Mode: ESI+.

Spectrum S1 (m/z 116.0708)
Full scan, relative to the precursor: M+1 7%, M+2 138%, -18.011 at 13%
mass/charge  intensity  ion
55.0184  2
55.0546  13  C4H7+ (loss of CH3NO2)
59.9907  3
70.0653  100  C4H8N+ (loss of CH2O2)
71.0494  6  C4H7O+ (loss of CH3NO)
74.0602  36  C3H8NO+ (loss of C2H2O)
74.0963  9
82.0654  3
98.0601  12  C5H8NO+ (loss of H2O)
99.0262  4
116.0708  85  C5H10NO2+ precursor
Annotation?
Ion C5H10NO2+, likely [M+H]+ of C5H9NO2; structure open. Estimated probability 0.91. Retention time: 98 s. CE 30.

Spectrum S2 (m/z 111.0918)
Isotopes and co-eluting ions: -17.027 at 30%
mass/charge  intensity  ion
50.9772  1
55.0547  1  C4H7+ (loss of C2H4N2)
68.0499  1  C4H6N+ (loss of C2H5N)
70.0653  11  C4H8N+ (loss of C2H3N)
83.0602  2  C4H7N2+ (loss of C2H4)
84.0810  1  C5H10N+ (loss of HCN)
96.0683  2
111.0918  100  C6H11N2+ precursor
What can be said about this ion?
Composition C6H11N2+; not identified further. Estimated probability 1.00. Retention time: 99 s. CE 30.

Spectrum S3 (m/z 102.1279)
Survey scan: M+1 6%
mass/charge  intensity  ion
56.0498  2
58.0655  7  C3H8N+ (loss of C3H8)
59.9905  1
60.0447  3
72.0810  4  C4H10N+ (loss of C2H6)
74.0965  18  C4H12N+ (loss of C2H4)
102.1279  100  C6H16N+ precursor
Best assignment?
Ion C6H16N+, likely [M+H]+ of C6H15N; structure open. Likely class: Organonitrogen compounds. Estimated probability 0.91. Retention time: 97 s. CE 30.
Candidates for C6H15N [M+H]+, with the chance of each: Triethylamine, CCN(CC)CC: 0.44; none of these: 0.56

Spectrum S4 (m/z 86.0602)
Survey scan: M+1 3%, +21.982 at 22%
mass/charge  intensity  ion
58.0626  1
58.0655  8  C3H8N+ (loss of CO)
68.0497  1  C4H6N+ (loss of H2O)
69.0336  2  C4H5O+ (loss of NH3)
86.0602  100  C4H8NO+ precursor
Identity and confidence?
Ion C4H8NO+, likely [M+H]+ of C4H7NO; structure open. Estimated probability 0.99. Retention time: 97 s. CE 30.
Candidates for C4H7NO [M+H]+, with the chance of each: 2-Pyrrolidinone, OC1=NCCC1: 0.10; 3-aminobut-3-en-2-one, C=C(N)C(C)=O: 0.06; Methacrylamide, C=C(C)C(N)=O: 0.04; none of these: 0.80

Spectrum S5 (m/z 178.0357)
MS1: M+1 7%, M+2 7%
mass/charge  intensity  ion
55.0546  16  C4H7+
71.9904  14  C2H2NS+
114.0374  100  C5H8NS+ (piece *CCCCN=C=S)
119.0527  14  C5H11OS+ (piece *CCCCS(C)=O)
178.0360  4  C6H12NOS2+ precursor
What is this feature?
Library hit: sulforaphane; C6H11NOS2; [M+H]+; CS(=O)CCCCN=C=S. Retention time: 99 s. CE 30.

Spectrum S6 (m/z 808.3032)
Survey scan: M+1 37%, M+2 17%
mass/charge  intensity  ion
69.0336  4
119.0493  2
127.0391  3
137.0598  4  C8H9O2+
145.0285  13  C9H5O2+
147.0441  3
161.0596  2
175.0391  3
177.0547  100  C10H9O3+
179.0704  5  C10H11O3+
193.0498  2
201.0547  8  C12H9O3+
321.0969  4
325.1074  8  C19H17O5+
337.1072  3
339.1078  6  C16H19O8+
355.1180  9  C20H19O6+
487.1600  7  C25H27O10+
517.1710  5  C26H29O11+
535.1812  21  C26H31O12+
Best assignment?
Ion C38H50NO18+, likely [M+NH4]+ of C38H46O18; structure open. Estimated probability 0.96. Retention time: 100 s. CE 30.

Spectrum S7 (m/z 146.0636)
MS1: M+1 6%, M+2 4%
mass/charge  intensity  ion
55.0546  56  C4H7+ (loss of C2H5NOS)
58.9953  5  C2H3S+ (loss of C4H9NO)
61.0110  48  C2H5S+ (loss of C4H7NO)
65.0058  10  CH5OS+ (loss of C5H7N)
70.0652  8  C4H8N+ (loss of C2H4OS)
75.0263  9  C3H7S+ (loss of C3H5NO)
81.0334  9  C5H5O+ (loss of CH7NS)
82.0652  43  C5H8N+ (loss of CH4OS)
87.0264  47  C4H7S+ (loss of C2H5NO)
98.0602  44  C5H8NO+ (loss of CH4S)
100.0757  6  C5H10NO+ (loss of CH2S)
101.0422  52  C5H9S+ (loss of CH3NO)
121.9661  6
129.0368  6  C6H9OS+ (loss of NH3)
146.0631  100  C6H12NOS+ precursor
Annotation?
Composition C6H12NOS+; not identified further. Estimated probability 1.00. Retention time: 98 s. CE 30.

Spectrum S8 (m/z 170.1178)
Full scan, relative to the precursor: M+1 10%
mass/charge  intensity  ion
55.0182  5  C3H3O+
55.0546  27  C4H7+
57.0702  8  C4H9+
58.0655  3
67.0544  24  C5H7+
69.0337  7  C4H5O+
69.0702  5  C5H9+
72.0446  2
79.0544  26  C6H7+ (loss of C3H9NO2)
81.0700  11  C6H9+ (loss of C3H7NO2)
83.0494  4
83.0856  63  C6H11+ (loss of C3H5NO2)
84.0809  2
86.0602  13  C4H8NO+ (loss of C5H8O)
93.0700  19  C7H9+ (loss of C2H7NO2)
97.1013  91  C7H13+ (loss of C2H3NO2)
100.0758  6  C5H10NO+ (loss of C4H6O)
100.1123  12  C6H14N+ (loss of C3H2O2)
107.0857  79  C8H11+ (loss of CH5NO2)
109.1012  11  C8H13+ (loss of CH3NO2)
110.0235  7
111.0805  4  C7H11O+ (loss of C2H5NO)
117.0701  4  C9H9+ (loss of 2 H2O + NH3)
124.1123  40  C8H14N+ (loss of CH2O2)
125.0963  100  C8H13O+ (loss of CH3NO)
135.0805  43  C9H11O+ (loss of H2O + NH3)
142.1229  42  C8H16NO+ (loss of CO)
152.1072  7  C9H14NO+ (loss of H2O)
153.0912  22  C9H13O2+ (loss of NH3)
170.1178  82  C9H16NO2+ precursor
Which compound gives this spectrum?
Composition C9H16NO2+; not identified further. Estimated probability 1.00. Retention time: 99 s. CE 30.

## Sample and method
Organism: Arabidopsis thaliana
MS platform: Thermo Q Exactive HF hybrid Orbitrap
Material: plant tissue
Method: HILIC amide, positive mode
Study: Arabidopsis Nit1 knockout metabolomics
Accession: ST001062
